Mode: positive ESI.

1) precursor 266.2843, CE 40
55.055 (106)(C4H7+) 58.066 (29)(C3H8N+) 67.055 (29)(C5H7+) 67.884 (15) 69.071 (85)(C5H9+) 70.066 (35)(C4H8N+) 81.071 (32)(C6H9+) 83.087 (46)(C6H11+) 95.086 (32)(C7H11+) 97.102 (15)(C7H13+) 134.942 (12) 189.972 (12) 209.218 (14) 266.285 (999)(C18H36N+ precursor)
Ion formula C18H36N+; adduct and structure open. May be an in-source fragment. (p = 1.00). Retention 1.3 min.

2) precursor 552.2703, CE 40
57.035 (174)(C3H5O+) 67.055 (243)(C5H7+) 81.071 (140)(C6H9+) 91.055 (241)(C7H7+) 103.040 (184)(C4H7O3+) 120.967 (971) 164.009 (999)(C2H8NNaO4P+) 217.923 (111)(C3NaO8P+•) 301.801 (152) 389.263 (112) 411.253 (753)(C24H36NaO4+) 463.220 (170) 509.230 (878)(C24H39NaO8P+ (loss of C2H5N)) 552.270 (369)(C26H44NNaO8P+ precursor)
C26H44NNaO8P+; most likely C26H44NO8P as [M+Na]+. No structure assigned. (p = 0.93). Retention 1.3 min.
Ranked candidates for C26H44NO8P [M+Na]+: 0.14 CCCCCC=CCC=CCC=CCC=CCCCC(=O)OC(COC=O)COP(=O)(O)OCCN (in silico) | 0.06 CCCCCC=CCC=CCC=CCC=CCCCC(=O)OCC(COP(=O)(O)OCCN)OC=O (in silico) | 0.80 not listed

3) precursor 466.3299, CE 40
60.082 (81)(C3H10N+) 71.074 (87) 86.097 (627)(C5H12N+) 98.985 (72)(H4O4P+) 104.108 (620)(C5H14NO+) 125.000 (452)(C2H6O4P+) 138.131 (51) 181.027 (138)(C5H10O5P+) 184.074 (224)(C5H15NO4P+) 240.099 (89) 291.357 (52) 301.786 (119) 466.331 (999)(C23H49NO6P+ precursor)
[M+H]+ of LPC O-15:1, C23H48NO6P. (p = 0.99). Retention 1.3 min.

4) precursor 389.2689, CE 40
55.019 (223) 55.055 (176)(C4H7+) 57.034 (706)(C3H5O+) 67.055 (622)(C5H7+) 69.071 (196)(C5H9+) 79.055 (498)(C6H7+) 81.071 (408)(C6H9+) 91.055 (770)(C7H7+) 93.071 (396)(C7H9+) 95.086 (356)(C7H11+) 103.040 (999)(C4H7O3+) 105.071 (348)(C8H9+) 119.086 (346)(C9H11+) 157.050 (280)
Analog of FA 20:4 amide of threonine; mass difference -17.0265, -H3N. That gives C24H37O4+. The formula is firmer than the structure. Retention 1.3 min.

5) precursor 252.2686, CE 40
55.055 (67)(C4H7+) 56.050 (521)(C3H6N+) 59.050 (33) 67.055 (190)(C5H7+) 69.071 (50)(C5H9+) 70.066 (34)(C4H8N+) 81.071 (123)(C6H9+) 83.086 (36)(C6H11+) 95.086 (99)(C7H11+) 98.985 (44) 109.102 (30)(C8H13+) 196.061 (44) 217.019 (33) 252.269 (999)(C17H34N+ precursor)
Ion formula C17H34N+; adduct and structure open. (p = 0.99). Retention 1.3 min.

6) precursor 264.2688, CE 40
51.069 (24) 55.055 (30)(C4H7+) 56.050 (62)(C3H6N+) 79.055 (59)(C6H7+) 81.071 (46)(C6H9+) 82.066 (125)(C5H8N+) 93.071 (31)(C7H9+) 96.081 (54)(C6H10N+) 219.845 (27) 264.269 (999)(C18H34N+ precursor)
Ion formula C18H34N+; adduct and structure open. (p = 0.98). Retention 1.3 min.

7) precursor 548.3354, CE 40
60.082 (75)(C3H10N+) 71.074 (22) 86.097 (290)(C5H12N+) 98.985 (22) 125.000 (170)(C2H6O4P+) 184.074 (999)(C5H15NO4P+) 301.794 (21) 548.339 (30)(C27H51NO8P+ precursor)
Ion formula C27H51NO8P+; adduct and structure open. (p = 0.94). Retention 1.4 min.

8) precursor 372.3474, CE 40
55.055 (723)(C4H7+) 57.071 (717)(C4H9+) 69.071 (999)(C5H9+) 81.071 (607)(C6H9+) 83.087 (581)(C6H11+) 95.086 (688)(C7H11+) 97.102 (672)(C7H13+) 106.066 (390)(C7H8N+) 109.102 (400)(C8H13+) 111.117 (381)(C8H15+) 238.732 (361) 301.779 (477) 301.810 (425) 319.301 (622)(C22H39O+ (loss of 2 H2O + NH3))
Ion formula C22H46NO3+; adduct and structure open. (p = 0.98). Retention 1.4 min.

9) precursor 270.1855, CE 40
57.034 (360)(C3H5O+) 107.980 (23) 144.081 (58)(C10H10N+) 172.113 (92)(C12H14N+ (loss of C6H10O)) 186.130 (41)(C13H16N+ (loss of C5H8O)) 212.144 (73)(C15H18N+ (loss of C3H6O)) 214.160 (999)(C15H20N+ (loss of C3H4O)) 270.186 (426)(C18H24NO+ precursor)
C18H24NO+; most likely C18H23NO as [M+H]+. No structure assigned. (p = 0.96). Retention 1.4 min.

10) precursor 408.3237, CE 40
60.082 (153)(C3H10N+) 71.074 (151) 86.097 (717)(C5H12N+) 98.985 (122)(H4O4P+) 111.118 (70) 125.000 (816)(C2H6O4P+) 145.971 (53) 151.810 (54) 168.035 (55) 184.073 (300) 195.122 (97) 203.818 (66) 301.788 (61) 408.325 (999)(C21H47NO4P+ precursor)
[M]+ of Miltefosine (C21H47NO4P); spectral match. CCCCCCCCCCCCCCCCOP(=O)(O)OCC[N+](C)(C)C Chain isomers are possible. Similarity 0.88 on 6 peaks. Retention 1.4 min.

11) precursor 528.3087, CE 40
67.056 (291)(C5H7+) 79.055 (243)(C6H7+) 81.071 (214)(C6H9+) 91.055 (157)(C7H7+) 93.071 (199)(C7H9+) 95.086 (116)(C7H11+) 105.071 (215)(C8H9+) 109.103 (89)(C8H13+) 119.087 (124)(C9H11+) 364.990 (91) 387.291 (999)(C25H39O3+) 485.231 (139)
Fragments are those of a lysophosphatidylethanolamine. Mass fits LPE 22:5, C27H46NO7P, as [M+H]+. The chain is known only by its carbons and double bonds. Retention 1.4 min.

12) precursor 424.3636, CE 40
85.029 (939)(C4H5O2+) 88.113 (999) 89.061 (513) 109.987 (182) 133.086 (409) 197.962 (207) 239.150 (410)(C10H23O6+) 252.269 (298) 255.967 (185) 317.135 (201)
Ion formula C22H50NO6+; adduct and structure open. Likely class: Organooxygen compounds. (p = 0.92). Retention 1.4 min.

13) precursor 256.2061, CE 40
56.052 (43) 104.050 (137)(C7H6N+) 132.081 (64)(C9H10N+) 152.880 (43) 182.855 (47) 184.113 (99)(C13H14N+ (loss of C5H12)) 212.145 (325)(C15H18N+ (loss of C3H8)) 224.144 (50) 226.160 (382)(C16H20N+ (loss of C2H6)) 239.148 (47) 254.192 (217) 256.207 (999)(C18H26N+ precursor)
Ion formula C18H26N+; adduct and structure open. (p = 0.95). Retention 1.4 min.

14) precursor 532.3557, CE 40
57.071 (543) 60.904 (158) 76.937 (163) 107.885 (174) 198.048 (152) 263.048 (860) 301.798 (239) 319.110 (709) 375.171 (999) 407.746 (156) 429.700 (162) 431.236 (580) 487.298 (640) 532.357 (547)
No annotation. Retention 1.5 min.

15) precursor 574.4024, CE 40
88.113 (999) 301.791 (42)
No confident match or formula. Retention 1.5 min.

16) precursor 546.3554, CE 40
59.061 (285) 60.082 (171)(C3H10N+) 71.074 (20) 86.097 (307)(C5H12N+) 98.985 (26) 104.108 (48)(C5H14NO+) 125.000 (196)(C2H6O4P+) 184.074 (999)(C5H15NO4P+) 301.797 (39) 546.357 (35)(C28H53NO7P+ precursor)
Fragments are those of a lysophosphatidylcholine. Mass fits LPC 20:3, C28H52NO7P, as [M+H]+. Retention 1.5 min.

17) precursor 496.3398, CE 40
57.071 (32) 60.082 (158)(C3H10N+) 71.074 (56) 71.086 (20) 86.097 (494)(C5H12N+) 98.985 (31) 104.108 (984)(C5H14NO+) 125.000 (257)(C2H6O4P+) 184.074 (999)(C5H15NO4P+) 313.274 (22) 478.331 (83) 496.341 (453)(C24H51NO7P+ precursor)
Level 3: LPC 16:0 | C24H50NO7P | [M+H]+. Retention 1.5 min.

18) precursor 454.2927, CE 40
57.034 (49)(C3H5O+) 57.071 (268)(C4H9+) 62.061 (290)(C2H8NO+) 67.055 (55)(C5H7+) 71.087 (140)(C5H11+) 81.071 (55)(C6H9+) 85.102 (92)(C6H13+) 95.087 (88)(C7H11+) 155.011 (52)(C3H8O5P+) 282.280 (126) 301.797 (43) 313.274 (999) 393.242 (84)(C19H38O6P+ (loss of C2H7NO)) 436.284 (55)
LPE 16:0, C21H44NO7P, [M+H]+; lysophosphatidylethanolamine by its class-specific fragments. Retention 1.5 min.

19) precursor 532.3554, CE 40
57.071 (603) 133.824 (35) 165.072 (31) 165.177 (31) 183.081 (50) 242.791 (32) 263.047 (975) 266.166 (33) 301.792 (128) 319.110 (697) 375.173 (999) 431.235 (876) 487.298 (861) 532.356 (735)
Not annotated. Retention 1.5 min.

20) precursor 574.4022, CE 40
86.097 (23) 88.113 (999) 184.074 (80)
Unknown. Retention 1.5 min.

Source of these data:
Species: Homo sapiens
Acquired on: Thermo Q Exactive HF hybrid Orbitrap
Treatment: mock infection (DMEM only)
Strain: A549
Time: 4 days
Material: A549 cells
Dataset: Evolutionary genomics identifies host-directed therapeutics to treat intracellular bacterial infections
